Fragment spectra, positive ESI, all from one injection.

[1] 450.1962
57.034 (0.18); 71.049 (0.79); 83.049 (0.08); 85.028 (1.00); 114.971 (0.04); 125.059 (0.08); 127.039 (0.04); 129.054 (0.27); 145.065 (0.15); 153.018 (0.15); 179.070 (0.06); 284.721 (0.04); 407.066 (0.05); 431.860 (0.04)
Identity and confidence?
Ion C19H32NO11+, likely [M+NH4]+ of C19H28O11; structure open. Retention time: 387 s.
Ranked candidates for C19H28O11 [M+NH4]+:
COc1ccc(OC2OC(CO)C(O)C(O)C2OC2OC(C)C(O)C(O)C2O)cc1 0.07
COc1ccc(OC2OC(COC3OC(C)C(O)C(O)C3O)C(O)C(O)C2O)cc1 (in silico) 0.04
other 0.89
Annotated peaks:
179.070: C10H11O3+
153.018: C7H5O4+
145.065: C10H9O+
129.054: C6H9O3+
125.059: C7H9O2+
85.028: C4H5O2+
83.049: C5H7O+
71.049: C4H7O+
57.034: C3H5O+

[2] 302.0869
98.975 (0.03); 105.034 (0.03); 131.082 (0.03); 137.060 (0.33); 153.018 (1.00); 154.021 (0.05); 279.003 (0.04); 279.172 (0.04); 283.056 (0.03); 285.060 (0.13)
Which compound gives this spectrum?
Best ion formula, uncertain: C12H16NO8+. Retention time: 389 s.
Annotated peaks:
285.060: C12H13O8+ loss of NH3
153.018: C7H5O4+ loss of C5H11NO4
137.060: C8H9O2+ loss of C4H7NO6

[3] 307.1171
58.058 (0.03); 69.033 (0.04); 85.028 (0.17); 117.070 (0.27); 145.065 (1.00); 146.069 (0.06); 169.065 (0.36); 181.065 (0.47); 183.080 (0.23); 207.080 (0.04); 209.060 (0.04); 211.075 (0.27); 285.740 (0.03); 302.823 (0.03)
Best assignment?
Best ion formula, uncertain: C16H19O6+. Retention time: 390 s.
Annotated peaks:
211.075: C14H11O2+ loss of C2H8O4
209.060: C14H9O2+ loss of C2H10O4
183.080: C13H11O+ loss of C3H8O5
181.065: C13H9O+ loss of C3H10O5
169.065: C12H9O+ loss of C4H10O5
145.065: C10H9O+ loss of C6H10O5
117.070: C9H9+ loss of C7H10O6
85.028: C4H5O2+

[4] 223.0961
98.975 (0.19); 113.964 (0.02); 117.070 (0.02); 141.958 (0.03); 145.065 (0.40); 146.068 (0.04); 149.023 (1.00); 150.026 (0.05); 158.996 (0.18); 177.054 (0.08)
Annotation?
Ion C12H15O4+, likely [M+H]+ of C12H14O4; structure open. Likely class: Benzene and substituted derivatives. Retention time: 397 s.
Ranked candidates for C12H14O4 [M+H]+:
Diethyl phthalate, CCOC(=O)c1ccccc1C(=O)OCC 0.44
Monobutyl phthalate, CCCCOC(=O)c1ccccc1C(=O)O 0.09
other 0.47
Annotated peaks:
177.054: C10H9O3+ loss of C2H6O
149.023: C8H5O3+ loss of C4H10O
145.065: C10H9O+ loss of C2H6O3

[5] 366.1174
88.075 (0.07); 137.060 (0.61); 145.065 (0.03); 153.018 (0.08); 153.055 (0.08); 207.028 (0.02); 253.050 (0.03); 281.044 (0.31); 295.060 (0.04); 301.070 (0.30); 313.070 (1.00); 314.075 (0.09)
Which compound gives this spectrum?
Ion C17H20NO8+, likely [M+NH4]+ of C17H16O8; structure open. Retention time: 400 s.
Annotated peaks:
313.070: C17H13O6+ loss of 2 H2O + NH3
301.070: C16H13O6+ loss of CH7NO2
281.044: C16H9O5+ loss of CH11NO3
153.055: C8H9O3+
153.018: C7H5O4+
137.060: C8H9O2+

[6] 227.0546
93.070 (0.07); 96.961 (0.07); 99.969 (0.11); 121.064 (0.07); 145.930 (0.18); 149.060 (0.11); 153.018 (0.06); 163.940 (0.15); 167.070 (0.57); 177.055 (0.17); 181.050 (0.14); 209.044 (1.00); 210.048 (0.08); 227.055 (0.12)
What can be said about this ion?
Ion C10H11O6+, likely [M+H]+ of C10H10O6; structure open. Retention time: 403 s.
Annotated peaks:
227.055: C10H11O6+ precursor
209.044: C10H9O5+ loss of H2O
181.050: C9H9O4+ loss of CH2O2
153.018: C7H5O4+ loss of C3H6O2
149.060: C9H9O2+ loss of CH2O4
121.064: C8H9O+ loss of C2H2O5
93.070: C7H9+ loss of C3H2O6

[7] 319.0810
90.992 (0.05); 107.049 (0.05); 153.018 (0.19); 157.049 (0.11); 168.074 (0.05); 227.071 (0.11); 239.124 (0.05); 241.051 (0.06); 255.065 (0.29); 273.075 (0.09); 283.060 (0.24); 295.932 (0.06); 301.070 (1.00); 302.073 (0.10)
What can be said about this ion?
Ion C16H15O7+, likely [M+H]+ of C16H14O7; structure open. Retention time: 407 s.
Annotated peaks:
301.070: C16H13O6+ loss of H2O
283.060: C16H11O5+ loss of 2 H2O
273.075: C15H13O5+ loss of CH2O2
255.065: C15H11O4+ loss of CH2O2 + H2O
157.049: C7H9O4+ loss of C9H6O3
153.018: C7H5O4+ loss of C9H10O3
107.049: C7H7O+

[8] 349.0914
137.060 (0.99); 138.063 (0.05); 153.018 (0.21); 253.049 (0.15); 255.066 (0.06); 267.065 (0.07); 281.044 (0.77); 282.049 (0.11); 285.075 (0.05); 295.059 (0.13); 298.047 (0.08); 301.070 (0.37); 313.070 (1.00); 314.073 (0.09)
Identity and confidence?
Ion C17H17O8+, likely [M+H]+ of C17H16O8; structure open. Retention time: 411 s.
Annotated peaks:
313.070: C17H13O6+ loss of 2 H2O
301.070: C16H13O6+ loss of CH4O2
295.059: C17H11O5+ loss of 3 H2O
285.075: C16H13O5+ loss of CH2O2 + H2O
281.044: C16H9O5+ loss of CH8O3
267.065: C16H11O4+ loss of CH6O4
253.049: C15H9O4+ loss of C2H8O4
153.018: C7H5O4+ loss of C10H12O4
137.060: C8H9O2+

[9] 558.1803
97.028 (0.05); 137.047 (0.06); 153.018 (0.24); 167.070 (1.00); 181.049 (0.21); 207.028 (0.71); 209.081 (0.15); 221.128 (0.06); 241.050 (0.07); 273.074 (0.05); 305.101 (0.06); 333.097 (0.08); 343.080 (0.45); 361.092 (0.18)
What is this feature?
Ion C24H32NO14+, likely [M+NH4]+ of C24H28O14; structure open. Retention time: 411 s.
Annotated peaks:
361.092: C18H17O8+ loss of C6H15NO6
333.097: C17H17O7+
305.101: C16H17O6+
241.050: C14H9O4+
209.081: C11H13O4+
207.028: C10H7O5+
181.049: C9H9O4+
167.070: C9H11O3+
153.018: C7H5O4+
97.028: C5H5O2+

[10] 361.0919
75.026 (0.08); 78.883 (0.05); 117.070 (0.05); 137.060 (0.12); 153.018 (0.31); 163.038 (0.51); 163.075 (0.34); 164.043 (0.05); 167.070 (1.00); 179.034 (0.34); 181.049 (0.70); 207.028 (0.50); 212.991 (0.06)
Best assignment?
Composition C18H17O8+; not identified further. Retention time: 412 s.
Annotated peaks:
207.028: C10H7O5+ loss of C8H10O3
181.049: C9H9O4+ loss of C9H8O4
179.034: C9H7O4+ loss of C9H10O4
167.070: C9H11O3+ loss of C9H6O5
163.075: C10H11O2+ loss of C8H6O6
163.038: C9H7O3+ loss of C9H10O5
153.018: C7H5O4+
137.060: C8H9O2+
117.070: C9H9+

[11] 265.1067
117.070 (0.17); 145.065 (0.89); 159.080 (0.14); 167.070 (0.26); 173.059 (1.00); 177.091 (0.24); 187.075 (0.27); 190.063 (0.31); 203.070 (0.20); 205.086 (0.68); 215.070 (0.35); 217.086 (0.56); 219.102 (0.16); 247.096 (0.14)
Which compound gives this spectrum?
Composition C14H17O5+; not identified further. Retention time: 414 s.
Annotated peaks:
247.096: C14H15O4+ loss of H2O
219.102: C13H15O3+ loss of CH2O2
217.086: C13H13O3+ loss of CH4O2
215.070: C13H11O3+ loss of CH6O2
205.086: C12H13O3+ loss of C2H4O2
203.070: C12H11O3+ loss of C2H6O2
190.063: C11H10O3+•
187.075: C12H11O2+ loss of C2H6O3
177.091: C11H13O2+ loss of C3H4O3
173.059: C11H9O2+ loss of C3H8O3
167.070: C9H11O3+ loss of C5H6O2
159.080: C11H11O+ loss of C3H6O4
145.065: C10H9O+ loss of C4H8O4
117.070: C9H9+ loss of C5H8O5

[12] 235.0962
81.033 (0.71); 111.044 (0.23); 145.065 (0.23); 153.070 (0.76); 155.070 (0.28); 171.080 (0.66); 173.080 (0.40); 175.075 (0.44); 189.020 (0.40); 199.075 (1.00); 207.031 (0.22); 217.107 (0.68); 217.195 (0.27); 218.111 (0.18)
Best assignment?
Ion C13H15O4+, likely [M+H]+ of C13H14O4; structure open. Retention time: 417 s.
Annotated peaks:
199.075: C13H11O2+ loss of 2 H2O
175.075: C11H11O2+ loss of C2H4O2
171.080: C12H11O+ loss of CH2O2 + H2O
155.070: C8H11O3+ loss of C5H4O
153.070: C12H9+ loss of CH6O4
145.065: C10H9O+ loss of C3H6O3
111.044: C6H7O2+ loss of C7H8O2
81.033: C5H5O+ loss of C8H10O3

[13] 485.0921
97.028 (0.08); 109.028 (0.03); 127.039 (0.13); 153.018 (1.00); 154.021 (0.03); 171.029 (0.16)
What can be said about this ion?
Level 2: [3,4,5-trihydroxy-6-(3,4,5-trihydroxybenzoyl)oxyoxan-2-yl]methyl 3,4,5-trihydroxybenzoate | C20H20O14 | [M+H]+ | O=C(OCC1OC(OC(=O)c2cc(O)c(O)c(O)c2)C(O)C(O)C1O)c1cc(O)c(O)c(O)c1 Isomers are not excluded. Class: Tannins. Retention time: 418 s.
Annotated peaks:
171.029: C7H7O5+
153.018: C7H5O4+
127.039: C6H7O3+
109.028: C6H5O2+
97.028: C5H5O2+

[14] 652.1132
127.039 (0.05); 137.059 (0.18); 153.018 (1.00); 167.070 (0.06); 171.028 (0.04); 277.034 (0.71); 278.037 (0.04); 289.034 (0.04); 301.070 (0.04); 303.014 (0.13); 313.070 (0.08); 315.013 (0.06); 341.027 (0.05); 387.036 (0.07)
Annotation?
Ion C27H26NO18+, likely [M+NH4]+ of C27H22O18; structure open. Likely class: Tannins. Retention time: 424 s.
Annotated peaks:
313.070: C17H13O6+
289.034: C14H9O7+
277.034: C13H9O7+
171.028: C7H7O5+
167.070: C9H11O3+
153.018: C7H5O4+
137.059: C8H9O2+
127.039: C6H7O3+

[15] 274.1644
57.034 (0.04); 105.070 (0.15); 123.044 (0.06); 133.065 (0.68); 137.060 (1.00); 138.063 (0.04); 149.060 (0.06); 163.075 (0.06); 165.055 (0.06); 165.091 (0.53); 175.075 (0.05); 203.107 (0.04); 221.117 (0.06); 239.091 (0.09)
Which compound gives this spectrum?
Composition C13H24NO5+; not identified further. Retention time: 424 s.
Annotated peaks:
221.117: C13H17O3+ loss of 2 H2O + NH3
175.075: C11H11O2+ loss of C2H13NO3
165.091: C10H13O2+ loss of C3H11NO3
163.075: C10H11O2+ loss of C3H13NO3
149.060: C9H9O2+ loss of C4H15NO3
137.060: C8H9O2+ loss of C5H15NO3
133.065: C9H9O+ loss of C4H15NO4
123.044: C7H7O2+ loss of C6H17NO3
105.070: C8H9+ loss of C5H15NO5

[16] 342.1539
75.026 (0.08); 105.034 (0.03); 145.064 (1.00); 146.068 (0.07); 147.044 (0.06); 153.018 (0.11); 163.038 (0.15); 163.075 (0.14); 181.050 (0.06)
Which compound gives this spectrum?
Ion C16H24NO7+, likely [M+NH4]+ of C16H20O7; structure open. Retention time: 428 s.
Ranked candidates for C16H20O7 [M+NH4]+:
Tetralone-4-o-beta-glucopyranoside, O=C1CCC(OC2OC(CO)C(O)C(O)C2O)c2ccccc21 0.30
Cc1ccc(C=CC(=O)OC2OC(CO)C(O)C(O)C2O)cc1 0.11
CC1=CC(OC2OC(CO)C(O)C(O)C2O)Oc2ccccc21 0.06
CC(=O)C=Cc1ccc(OC2OC(CO)C(O)C(O)C2O)cc1 (in silico) 0.03
other 0.50
Annotated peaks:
181.050: C9H9O4+ loss of C7H15NO3
163.075: C10H11O2+ loss of C6H13NO5
163.038: C9H7O3+ loss of C7H17NO4
153.018: C7H5O4+ loss of C9H19NO3
147.044: C9H7O2+ loss of C7H17NO5
145.064: C10H9O+ loss of C6H15NO6

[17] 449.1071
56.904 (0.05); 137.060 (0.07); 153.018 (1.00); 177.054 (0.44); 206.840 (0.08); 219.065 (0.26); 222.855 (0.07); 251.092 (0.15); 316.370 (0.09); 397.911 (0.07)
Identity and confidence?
Composition C21H21O11+; not identified further. Retention time: 428 s.
Annotated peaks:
251.092: C13H15O5+ loss of C8H6O6
219.065: C12H11O4+
177.054: C10H9O3+
153.018: C7H5O4+
137.060: C8H9O2+

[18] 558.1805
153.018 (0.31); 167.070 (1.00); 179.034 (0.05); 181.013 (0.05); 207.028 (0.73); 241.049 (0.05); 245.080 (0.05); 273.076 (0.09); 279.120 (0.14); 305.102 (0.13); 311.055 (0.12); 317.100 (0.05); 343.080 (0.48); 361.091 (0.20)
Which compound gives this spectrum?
Ion C24H32NO14+, likely [M+NH4]+ of C24H28O14; structure open. Retention time: 433 s.
Annotated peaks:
361.091: C18H17O8+ loss of C6H15NO6
305.102: C16H17O6+
273.076: C15H13O5+
245.080: C14H13O4+
241.049: C14H9O4+
207.028: C10H7O5+
181.013: C8H5O5+
179.034: C9H7O4+
167.070: C9H11O3+
153.018: C7H5O4+

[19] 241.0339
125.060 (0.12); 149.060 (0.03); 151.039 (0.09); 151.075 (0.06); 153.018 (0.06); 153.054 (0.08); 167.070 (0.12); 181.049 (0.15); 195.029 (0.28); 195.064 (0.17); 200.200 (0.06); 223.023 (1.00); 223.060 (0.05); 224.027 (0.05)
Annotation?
Ion C10H9O7+, likely [M+H]+ of C10H8O7; structure open. Retention time: 440 s.
Annotated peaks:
223.023: C10H7O6+ loss of H2O
195.029: C9H7O5+ loss of CH2O2
153.054: C8H9O3+ loss of C2O4
153.018: C7H5O4+ loss of C3H4O3
151.039: C8H7O3+ loss of C2H2O4
125.060: C7H9O2+ loss of C3O5

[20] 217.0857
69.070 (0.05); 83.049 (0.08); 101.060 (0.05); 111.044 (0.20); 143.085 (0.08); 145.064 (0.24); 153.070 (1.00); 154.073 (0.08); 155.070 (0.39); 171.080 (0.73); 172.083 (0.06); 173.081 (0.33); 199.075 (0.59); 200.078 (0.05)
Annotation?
Composition C13H13O3+; not identified further. Retention time: 445 s.
Annotated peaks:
199.075: C13H11O2+ loss of H2O
171.080: C12H11O+ loss of CH2O2
153.070: C12H9+ loss of CH2O2 + H2O
145.064: C10H9O+ loss of C3H4O2
143.085: C11H11+ loss of C2H2O3
111.044: C6H7O2+ loss of C7H6O
101.060: C5H9O2+ loss of C8H4O
83.049: C5H7O+ loss of C8H6O2
69.070: C5H9+ loss of C8H4O3

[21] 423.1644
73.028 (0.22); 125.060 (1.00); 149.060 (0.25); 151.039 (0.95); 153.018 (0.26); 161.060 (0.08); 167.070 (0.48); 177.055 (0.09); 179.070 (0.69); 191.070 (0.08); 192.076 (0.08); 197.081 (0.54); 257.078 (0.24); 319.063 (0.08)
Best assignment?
Composition C21H27O9+; not identified further. Retention time: 448 s.
Annotated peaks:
197.081: C10H13O4+
191.070: C11H11O3+
179.070: C10H11O3+
177.055: C10H9O3+
167.070: C9H11O3+
161.060: C10H9O2+
153.018: C7H5O4+
151.039: C8H7O3+
149.060: C9H9O2+
125.060: C7H9O2+
73.028: C3H5O2+

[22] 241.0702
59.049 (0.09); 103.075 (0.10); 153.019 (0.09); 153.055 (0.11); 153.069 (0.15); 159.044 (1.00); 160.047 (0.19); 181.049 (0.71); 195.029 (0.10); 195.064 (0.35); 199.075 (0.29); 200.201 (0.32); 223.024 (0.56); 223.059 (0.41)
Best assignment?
Composition C11H13O6+; not identified further. Retention time: 449 s.
Annotated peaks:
223.059: C11H11O5+ loss of H2O
195.064: C10H11O4+ loss of CH2O2
195.029: C9H7O5+ loss of C2H6O
181.049: C9H9O4+ loss of C2H4O2
159.044: C10H7O2+ loss of CH6O4
153.055: C8H9O3+ loss of C3H4O3
153.019: C7H5O4+ loss of C4H8O2
59.049: C3H7O+ loss of C8H6O5

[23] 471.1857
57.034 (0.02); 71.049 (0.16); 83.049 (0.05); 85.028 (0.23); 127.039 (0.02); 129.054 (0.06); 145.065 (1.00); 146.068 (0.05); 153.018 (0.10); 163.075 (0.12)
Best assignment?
Composition C22H31O11+; not identified further. Retention time: 450 s.
Annotated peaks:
163.075: C10H11O2+
153.018: C7H5O4+
145.065: C10H9O+
129.054: C6H9O3+
85.028: C4H5O2+
83.049: C5H7O+
71.049: C4H7O+

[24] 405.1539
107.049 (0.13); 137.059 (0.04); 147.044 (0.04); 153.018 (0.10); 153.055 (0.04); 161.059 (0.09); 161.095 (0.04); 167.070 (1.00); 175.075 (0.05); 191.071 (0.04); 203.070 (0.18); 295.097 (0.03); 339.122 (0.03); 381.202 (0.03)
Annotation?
Composition C21H25O8+; not identified further. Retention time: 450 s.
Annotated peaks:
203.070: C12H11O3+
175.075: C11H11O2+
167.070: C9H11O3+
161.095: C11H13O+
161.059: C10H9O2+
153.018: C7H5O4+
107.049: C7H7O+

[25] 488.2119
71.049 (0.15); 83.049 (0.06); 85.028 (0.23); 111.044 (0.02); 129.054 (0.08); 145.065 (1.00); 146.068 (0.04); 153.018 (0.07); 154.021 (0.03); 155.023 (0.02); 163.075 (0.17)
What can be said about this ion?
Composition C22H34NO11+; not identified further. This ion alone may not settle the call. Retention time: 450 s.
Annotated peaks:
163.075: C10H11O2+
153.018: C7H5O4+
145.065: C10H9O+
129.054: C6H9O3+
85.028: C4H5O2+
83.049: C5H7O+
71.049: C4H7O+

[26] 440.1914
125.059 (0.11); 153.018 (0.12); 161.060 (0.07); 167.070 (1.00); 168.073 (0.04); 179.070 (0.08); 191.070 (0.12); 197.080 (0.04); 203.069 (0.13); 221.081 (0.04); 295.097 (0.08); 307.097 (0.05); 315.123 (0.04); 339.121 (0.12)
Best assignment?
Ion C21H30NO9+, likely [M+NH4]+ of C21H26O9; structure open. Retention time: 452 s.
Annotated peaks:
339.121: C20H19O5+ loss of CH11NO4
315.123: C18H19O5+ loss of C3H11NO4
307.097: C19H15O4+ loss of C2H15NO5
295.097: C18H15O4+ loss of C3H15NO5
221.081: C12H13O4+
203.069: C12H11O3+
197.080: C10H13O4+
191.070: C11H11O3+
179.070: C10H11O3+
167.070: C9H11O3+
161.060: C10H9O2+
153.018: C7H5O4+
125.059: C7H9O2+

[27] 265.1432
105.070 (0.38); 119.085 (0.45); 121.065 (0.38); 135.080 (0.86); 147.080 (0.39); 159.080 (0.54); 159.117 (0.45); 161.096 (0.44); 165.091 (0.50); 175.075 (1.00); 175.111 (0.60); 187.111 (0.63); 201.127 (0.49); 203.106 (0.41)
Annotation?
Composition C15H21O4+; not identified further. Retention time: 454 s.
Annotated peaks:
203.106: C13H15O2+ loss of C2H6O2
201.127: C14H17O+ loss of CH2O2 + H2O
187.111: C13H15O+ loss of C2H6O3
175.111: C12H15O+ loss of C3H6O3
175.075: C11H11O2+ loss of C4H10O2
165.091: C10H13O2+ loss of C5H8O2
161.096: C11H13O+ loss of C4H8O3
159.117: C12H15+ loss of C3H6O4
159.080: C11H11O+ loss of C4H10O3
147.080: C10H11O+ loss of C5H10O3
135.080: C9H11O+ loss of C6H10O3
121.065: C8H9O+ loss of C7H12O3
119.085: C9H11+ loss of C6H10O4
105.070: C8H9+ loss of C7H12O4

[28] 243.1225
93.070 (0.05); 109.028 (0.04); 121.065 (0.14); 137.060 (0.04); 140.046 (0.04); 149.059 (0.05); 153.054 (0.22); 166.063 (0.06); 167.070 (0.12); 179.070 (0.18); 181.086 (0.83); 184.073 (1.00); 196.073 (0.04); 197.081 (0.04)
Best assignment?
C12H19O5+ fits the precursor and fragments; [M+H]+ of C12H18O5. Structure not assigned. Retention time: 454 s.
Annotated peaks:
184.073: C9H12O4+•
181.086: C10H13O3+ loss of C2H6O2
179.070: C10H11O3+ loss of C2H8O2
167.070: C9H11O3+ loss of C3H8O2
153.054: C8H9O3+ loss of C4H10O2
149.059: C9H9O2+ loss of C3H10O3
121.065: C8H9O+ loss of C4H10O4
93.070: C7H9+ loss of C5H10O5

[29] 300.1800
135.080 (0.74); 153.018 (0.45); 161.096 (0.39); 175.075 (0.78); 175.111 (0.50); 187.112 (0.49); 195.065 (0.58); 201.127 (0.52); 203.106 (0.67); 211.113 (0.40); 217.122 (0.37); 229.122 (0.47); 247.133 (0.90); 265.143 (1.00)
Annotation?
Ion C15H26NO5+, likely [M+NH4]+ of C15H22O5; structure open. Retention time: 455 s.
Annotated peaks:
265.143: C15H21O4+ loss of H2O + NH3
247.133: C15H19O3+ loss of 2 H2O + NH3
229.122: C15H17O2+ loss of H9NO3
217.122: C14H17O2+ loss of CH9NO3
203.106: C13H15O2+ loss of C2H11NO3
201.127: C14H17O+ loss of CH9NO4
187.112: C13H15O+ loss of C2H11NO4
175.111: C12H15O+ loss of C3H11NO4
161.096: C11H13O+ loss of C4H13NO4
153.018: C7H5O4+ loss of C8H21NO
135.080: C9H11O+ loss of C6H15NO4

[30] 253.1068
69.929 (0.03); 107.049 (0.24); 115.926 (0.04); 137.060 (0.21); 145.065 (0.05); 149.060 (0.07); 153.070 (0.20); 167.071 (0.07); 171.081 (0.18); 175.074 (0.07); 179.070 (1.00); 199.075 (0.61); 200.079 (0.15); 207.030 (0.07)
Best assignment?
Ion C13H17O5+, likely [M+H]+ of C13H16O5; structure open. Retention time: 456 s.
Annotated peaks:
199.075: C13H11O2+ loss of 3 H2O
179.070: C10H11O3+ loss of C3H6O2
175.074: C11H11O2+ loss of C2H6O3
171.081: C12H11O+ loss of CH6O4
167.071: C9H11O3+ loss of C4H6O2
153.070: C12H9+ loss of CH8O5
149.060: C9H9O2+ loss of C4H8O3
145.065: C10H9O+ loss of C3H8O4
137.060: C8H9O2+ loss of C5H8O3
107.049: C7H7O+ loss of C6H10O4

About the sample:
The study covers: Aspergillaceae sp., Meruliaceae sp.
Instrument: Q Exactive Plus
Study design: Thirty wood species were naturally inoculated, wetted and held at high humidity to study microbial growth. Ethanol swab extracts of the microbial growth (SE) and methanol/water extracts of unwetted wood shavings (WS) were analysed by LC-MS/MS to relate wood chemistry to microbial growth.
Material: unwetted wood shavings
Extract: 50/50 methanol/water
Title: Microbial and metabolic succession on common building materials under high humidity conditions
